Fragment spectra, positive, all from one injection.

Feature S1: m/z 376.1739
95.0484: I = 992 C6H7O+; 105.0328: I = 8691 C7H5O+; 106.0375: I = 1267
107.0843: I = 877 C8H11+; 107.1240: I = 1036; 121.0285: I = 9999 C7H5O2+
121.0722: I = 912; 136.9174: I = 1107; 145.0412: I = 646
149.0600: I = 3711 C9H9O2+; 154.9294: I = 602; 163.0752: I = 5385 C10H11O2+
164.0780: I = 1284; 172.9365: I = 611; 177.0867: I = 771
179.0689: I = 3525 C10H11O3+ (loss of C10H15NO3); 179.1445: I = 602; 192.8817: I = 815
196.0594: I = 921 C9H10NO4+ (loss of C11H16O2); 205.1230: I = 620; 247.0947: I = 629 C14H15O4+ (loss of C6H11NO2)
251.0913: I = 664 C13H15O5+ (loss of C7H11NO); 267.1538: I = 1009; 267.2025: I = 744
277.0829: I = 859; 314.1434: I = 797; 341.1333: I = 682
374.2527: I = 673
Annotation: Composition C20H26NO6+; not identified further. (p = 0.99). Elutes at 6.2 min.

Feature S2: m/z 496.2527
91.0559: I = 370; 107.0490: I = 9999 C7H7O+; 108.0512: I = 739
119.0976: I = 395; 133.0311: I = 395; 133.0659: I = 2284
147.0795: I = 1721 C10H11O+; 159.0771: I = 475; 161.0968: I = 576
181.0499: I = 424 C9H9O4+; 187.1121: I = 4189 C13H15O+; 188.1157: I = 674
189.1136: I = 518; 215.0167: I = 446; 233.0737: I = 402
240.1181: I = 377; 253.0712: I = 377; 259.0871: I = 594
261.1063: I = 729; 264.0875: I = 388; 281.1572: I = 1308 C12H25O7+
282.1574: I = 413; 283.0190: I = 424; 311.0483: I = 392
335.0959: I = 402; 337.1068: I = 819; 450.7584: I = 435
494.2680: I = 3835
Annotation: Composition C25H38NO9+; not identified further. Another ion of the same compound would help confirm this. (p = 0.98). Elutes at 4.0 min.

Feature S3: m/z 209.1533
97.9973: I = 611; 98.9746: I = 846; 105.0326: I = 9999 C7H5O+ (loss of C6H16O)
106.0310: I = 908; 107.0834: I = 742; 108.0542: I = 916
115.0553: I = 593; 149.0638: I = 1204; 169.0750: I = 698
191.0574: I = 506; 197.0047: I = 663; 199.0440: I = 1213
200.0487: I = 785; 206.0093: I = 837
Annotation: Composition C13H21O2+; not identified further. (p = 0.92). Elutes at 4.5 min.
Possible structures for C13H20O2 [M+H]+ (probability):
- CC(=O)C=CC12OC1(C)CCCC2(C)C (10%)
- something else (90%)

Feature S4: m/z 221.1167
77.0368: I = 340; 105.0337: I = 9999 C7H5O+ (loss of C6H12O2); 105.0616: I = 436
106.0340: I = 397; 107.0536: I = 550; 160.9869: I = 2051
165.9960: I = 839; 179.0000: I = 810; 181.0334: I = 510
184.0076: I = 980; 187.9961: I = 323; 193.1931: I = 470
197.0091: I = 1433; 199.0437: I = 867; 202.0154: I = 1354
203.0121: I = 499; 204.0323: I = 357; 215.0210: I = 2900
215.1072: I = 380; 216.0304: I = 618
Annotation: Ion C13H17O3+, likely [M+H]+ of C13H16O3; structure open. (p = 0.90). Elutes at 7.1 min.

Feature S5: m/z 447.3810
81.0728: I = 842; 94.0738: I = 1389; 95.0829: I = 755
108.0896: I = 729; 131.0855: I = 1102 C10H11+; 143.0836: I = 703
161.1308: I = 1615; 173.1406: I = 773; 175.1474: I = 859 C13H19+
187.1465: I = 2040; 191.1136: I = 703; 201.1291: I = 712
203.1425: I = 712 C14H19O+; 203.1729: I = 712; 211.1519: I = 989
214.1673: I = 781; 217.1890: I = 755; 229.1948: I = 825 C17H25+
267.2157: I = 746; 279.1131: I = 851; 283.2614: I = 9999 C18H35O2+ (loss of C11H16O)
287.0918: I = 1389; 295.2492: I = 1042; 342.3319: I = 868
385.0345: I = 720; 389.1565: I = 798; 394.3658: I = 903
429.3711: I = 929 C29H49O2+ (loss of H2O)
Annotation: Composition C29H51O3+; not identified further. (p = 0.96). Elutes at 8.8 min.

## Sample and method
Organism: Homo sapiens
Acquired on: maXis
Study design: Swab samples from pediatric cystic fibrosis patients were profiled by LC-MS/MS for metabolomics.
Method: maXis LC-MS/MS
Clinical group: pediatric cystic fibrosis
Project: Pediatric CF samples
Tags: Cystic fibrosis, pediatric
